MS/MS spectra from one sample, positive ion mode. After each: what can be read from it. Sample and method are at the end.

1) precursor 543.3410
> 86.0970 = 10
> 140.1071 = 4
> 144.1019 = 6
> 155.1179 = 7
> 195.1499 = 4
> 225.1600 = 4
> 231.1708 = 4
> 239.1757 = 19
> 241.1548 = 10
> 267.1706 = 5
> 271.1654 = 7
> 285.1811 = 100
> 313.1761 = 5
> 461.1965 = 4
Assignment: Not annotated. It comes off at 5.6 min.

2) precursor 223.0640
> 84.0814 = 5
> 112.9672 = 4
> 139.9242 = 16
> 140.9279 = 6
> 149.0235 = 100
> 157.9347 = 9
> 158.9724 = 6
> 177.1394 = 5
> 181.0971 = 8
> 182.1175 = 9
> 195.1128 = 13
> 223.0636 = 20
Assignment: No annotation. It comes off at 5.6 min.

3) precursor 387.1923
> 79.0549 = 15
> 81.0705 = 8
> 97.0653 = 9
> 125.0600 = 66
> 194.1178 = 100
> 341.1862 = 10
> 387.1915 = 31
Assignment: C21H27N2O5+; most likely C21H26N2O5 as [M+H]+. No structure assigned. Estimated probability 0.92. It comes off at 5.6 min.
Peak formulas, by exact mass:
  387.1915: precursor
  341.1862: C20H25N2O3+ loss of CH2O2
  194.1178: C11H16NO2+
  125.0600: C7H9O2+
  97.0653: C6H9O+
  81.0705: C6H9+
  79.0549: C6H7+

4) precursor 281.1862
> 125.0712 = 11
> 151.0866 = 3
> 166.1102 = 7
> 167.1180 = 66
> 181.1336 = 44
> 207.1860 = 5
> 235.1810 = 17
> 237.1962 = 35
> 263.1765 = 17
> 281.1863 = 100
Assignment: Composition C15H25N2O3+; not identified further. Estimated probability 0.99. It comes off at 5.7 min.
Peak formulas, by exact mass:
  281.1863: precursor
  263.1765: C15H23N2O2+ loss of H2O
  237.1962: C14H25N2O+ loss of CO2
  235.1810: C14H23N2O+ loss of CH2O2
  207.1860: C13H23N2+ loss of C2H2O3
  181.1336: C10H17N2O+
  167.1180: C9H15N2O+
  166.1102: C9H14N2O+•
  151.0866: C8H11N2O+
  125.0712: C6H9N2O+

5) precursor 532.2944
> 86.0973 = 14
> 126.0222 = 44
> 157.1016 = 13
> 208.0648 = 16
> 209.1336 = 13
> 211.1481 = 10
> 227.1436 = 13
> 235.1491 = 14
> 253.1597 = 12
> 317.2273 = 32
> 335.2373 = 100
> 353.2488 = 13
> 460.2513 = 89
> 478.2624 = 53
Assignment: C26H46NO8S+; most likely C26H45NO8S as [M+H]+. No structure assigned. Likely class: Steroids and steroid derivatives. Estimated probability 0.95. It comes off at 5.7 min.
Peak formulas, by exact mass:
  478.2624: C26H40NO5S+ loss of 3 H2O
  460.2513: C26H38NO4S+ loss of H8O4
  353.2488: C24H33O2+
  335.2373: C24H31O+
  317.2273: C24H29+
  253.1597: C18H21O+
  235.1491: C18H19+
  227.1436: C16H19O+
  211.1481: C16H19+
  209.1336: C16H17+
  208.0648: C7H14NO4S+
  157.1016: C12H13+
  126.0222: C2H8NO3S+
  86.0973: C5H12N+
Chance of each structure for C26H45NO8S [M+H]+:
  CC(CCC(=O)NCCS(=O)(=O)O)C1CCC2C3C(O)CC4C(O)C(O)CCC4(C)C3CC(O)C12C 0.05
  CC(CCC(=O)NCCS(=O)(=O)O)C1CCC2C3C(O)C(O)C4CC(O)CCC4(C)C3CC(O)C12C (in silico) 0.04
  CC(CCC(=O)NCCS(=O)(=O)O)C1CCC2(O)C3C(O)CC4CC(O)CC(O)C4(C)C3CCC12C 0.04
  other 0.87

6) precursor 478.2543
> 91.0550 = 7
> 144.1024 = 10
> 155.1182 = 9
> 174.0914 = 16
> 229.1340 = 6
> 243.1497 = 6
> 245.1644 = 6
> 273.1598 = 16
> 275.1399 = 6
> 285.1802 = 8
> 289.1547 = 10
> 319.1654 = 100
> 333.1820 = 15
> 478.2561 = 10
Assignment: C24H36N3O7+; most likely C24H35N3O7 as [M+H]+. No structure assigned. Estimated probability 0.92. It comes off at 5.7 min.
Peak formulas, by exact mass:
  478.2561: precursor
  333.1820: C18H25N2O4+
  319.1654: C17H23N2O4+
  289.1547: C16H21N2O3+
  285.1802: C14H25N2O4+
  275.1399: C15H19N2O3+
  273.1598: C16H21N2O2+
  245.1644: C15H21N2O+
  243.1497: C15H19N2O+
  229.1340: C14H17N2O+
  174.0914: C11H12NO+
  155.1182: C8H15N2O+
  144.1024: C7H14NO2+
  91.0550: C7H7+

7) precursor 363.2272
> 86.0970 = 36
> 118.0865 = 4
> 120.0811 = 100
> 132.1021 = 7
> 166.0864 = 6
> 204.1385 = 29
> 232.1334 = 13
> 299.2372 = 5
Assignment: C20H31N2O4+; most likely C20H30N2O4 as [M+H]+. No structure assigned. Estimated probability 1.00. It comes off at 5.7 min.
Peak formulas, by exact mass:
  232.1334: C14H18NO2+
  204.1385: C13H18NO+
  166.0864: C9H12NO2+
  132.1021: C6H14NO2+
  120.0811: C8H10N+
  118.0865: C5H12NO2+
  86.0970: C5H12N+

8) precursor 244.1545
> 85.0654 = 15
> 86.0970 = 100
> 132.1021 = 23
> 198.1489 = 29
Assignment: Composition C12H22NO4+; not identified further. Estimated probability 1.00. It comes off at 5.8 min.
Peak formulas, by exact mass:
  198.1489: C11H20NO2+ loss of CH2O2
  132.1021: C6H14NO2+
  86.0970: C5H12N+
  85.0654: C5H9O+

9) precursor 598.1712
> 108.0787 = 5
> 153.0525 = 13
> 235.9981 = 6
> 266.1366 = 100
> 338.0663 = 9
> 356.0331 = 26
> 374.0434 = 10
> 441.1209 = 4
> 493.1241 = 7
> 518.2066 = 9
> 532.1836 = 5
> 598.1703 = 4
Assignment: Not annotated. It comes off at 5.8 min.

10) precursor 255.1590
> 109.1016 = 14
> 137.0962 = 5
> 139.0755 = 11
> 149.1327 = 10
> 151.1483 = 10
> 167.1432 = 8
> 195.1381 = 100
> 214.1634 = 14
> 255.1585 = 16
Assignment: C14H23O4+; most likely C14H22O4 as [M+H]+. No structure assigned. Estimated probability 0.90. It comes off at 5.8 min.
Peak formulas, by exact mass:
  255.1585: precursor
  195.1381: C12H19O2+ loss of C2H4O2
  167.1432: C11H19O+ loss of C3H4O3
  151.1483: C11H19+
  149.1327: C11H17+
  139.0755: C8H11O2+
  137.0962: C9H13O+
  109.1016: C8H13+

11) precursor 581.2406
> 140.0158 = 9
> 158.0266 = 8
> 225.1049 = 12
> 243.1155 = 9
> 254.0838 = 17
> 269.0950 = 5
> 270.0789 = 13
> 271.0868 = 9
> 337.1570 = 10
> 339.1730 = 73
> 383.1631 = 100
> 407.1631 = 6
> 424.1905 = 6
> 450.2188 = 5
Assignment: Unassigned. It comes off at 5.8 min.

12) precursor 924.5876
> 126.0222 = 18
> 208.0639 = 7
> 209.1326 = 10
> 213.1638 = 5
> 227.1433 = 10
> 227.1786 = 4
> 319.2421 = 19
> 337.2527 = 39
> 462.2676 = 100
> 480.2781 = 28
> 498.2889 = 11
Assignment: No annotation. It comes off at 5.9 min.

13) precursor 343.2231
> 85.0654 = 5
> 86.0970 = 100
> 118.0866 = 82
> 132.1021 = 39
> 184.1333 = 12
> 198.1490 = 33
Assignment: C17H31N2O5+; most likely C17H30N2O5 as [M+H]+. No structure assigned. Likely class: Carboxylic acids and derivatives. Estimated probability 1.00. It comes off at 5.9 min.
Peak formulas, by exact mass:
  198.1490: C11H20NO2+
  184.1333: C10H18NO2+
  132.1021: C6H14NO2+
  118.0866: C5H12NO2+
  86.0970: C5H12N+
  85.0654: C5H9O+
Chance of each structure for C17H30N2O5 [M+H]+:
  CC(C)CC(=O)C(=O)NC(CC(C)C)C(=O)NC(C(=O)O)C(C)C (in silico) 0.07
  CCC(C)C(=O)C(=O)NC(CC(C)C)C(=O)NC(C(=O)O)C(C)C (in silico) 0.03
  other 0.90

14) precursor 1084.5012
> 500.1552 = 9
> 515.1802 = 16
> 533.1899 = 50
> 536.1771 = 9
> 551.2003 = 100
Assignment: Unassigned. It comes off at 5.9 min.

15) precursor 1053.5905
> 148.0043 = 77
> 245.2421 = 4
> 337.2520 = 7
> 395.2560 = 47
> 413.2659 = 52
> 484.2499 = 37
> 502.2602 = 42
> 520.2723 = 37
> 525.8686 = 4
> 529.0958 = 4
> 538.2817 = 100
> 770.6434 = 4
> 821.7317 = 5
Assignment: Not annotated. It comes off at 6.0 min.

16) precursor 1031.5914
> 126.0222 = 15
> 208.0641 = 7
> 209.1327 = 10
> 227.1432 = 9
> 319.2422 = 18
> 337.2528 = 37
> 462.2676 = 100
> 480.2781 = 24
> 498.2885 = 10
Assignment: Composition C52H91N2O14S2+; not identified further. Estimated probability 1.00. It comes off at 6.0 min.
Peak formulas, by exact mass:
  462.2676: C26H40NO4S+
  227.1432: C16H19O+
  208.0641: C7H14NO4S+
  126.0222: C2H8NO3S+
Chance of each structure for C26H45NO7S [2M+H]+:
  Taurocholic acid, CC(CCC(=O)NCCS(=O)(=O)O)C1CCC2C3C(O)CC4CC(O)CCC4(C)C3CC(O)C12C 0.30
  other 0.70

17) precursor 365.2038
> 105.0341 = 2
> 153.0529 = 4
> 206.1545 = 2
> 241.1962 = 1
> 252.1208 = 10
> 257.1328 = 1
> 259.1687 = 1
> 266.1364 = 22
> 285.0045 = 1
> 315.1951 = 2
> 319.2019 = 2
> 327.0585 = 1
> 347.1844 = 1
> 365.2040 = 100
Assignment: C17H30N2NaO5+; most likely C17H30N2O5 as [M+Na]+. No structure assigned. Estimated probability 0.93. It comes off at 6.0 min.
Peak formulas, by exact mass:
  365.2040: precursor
  266.1364: C12H21NNaO4+ loss of C5H9NO
  252.1208: C11H19NNaO4+
  206.1545: C13H20NO+
  153.0529: C6H10NaO3+
  105.0341: C7H5O+
Chance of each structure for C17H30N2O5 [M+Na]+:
  CC(C)CC(=O)C(=O)NC(CC(C)C)C(=O)NC(C(=O)O)C(C)C (in silico) 0.10
  CCC(C)C(NC(=O)C(=O)CC(C)C)C(=O)NC(C(=O)O)C(C)C (in silico) 0.06
  other 0.84

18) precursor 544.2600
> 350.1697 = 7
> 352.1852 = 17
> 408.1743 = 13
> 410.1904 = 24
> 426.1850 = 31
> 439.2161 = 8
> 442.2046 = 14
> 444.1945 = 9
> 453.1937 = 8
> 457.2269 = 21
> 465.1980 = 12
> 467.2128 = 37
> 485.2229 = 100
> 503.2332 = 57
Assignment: No confident match or formula. It comes off at 6.1 min.

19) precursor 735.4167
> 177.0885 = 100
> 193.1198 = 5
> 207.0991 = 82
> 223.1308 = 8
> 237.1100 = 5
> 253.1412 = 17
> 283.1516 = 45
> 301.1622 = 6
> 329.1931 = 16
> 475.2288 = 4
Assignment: No annotation. It comes off at 6.1 min.

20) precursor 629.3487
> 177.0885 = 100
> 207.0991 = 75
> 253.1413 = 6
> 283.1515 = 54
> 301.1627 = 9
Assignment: No annotation. It comes off at 6.1 min.

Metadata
Mass spectrometer: Q Exactive
Method: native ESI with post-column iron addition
Medium: iron-free medium
Extract: PPL SPE, acidified to pH 2
Run type: medium control
Title: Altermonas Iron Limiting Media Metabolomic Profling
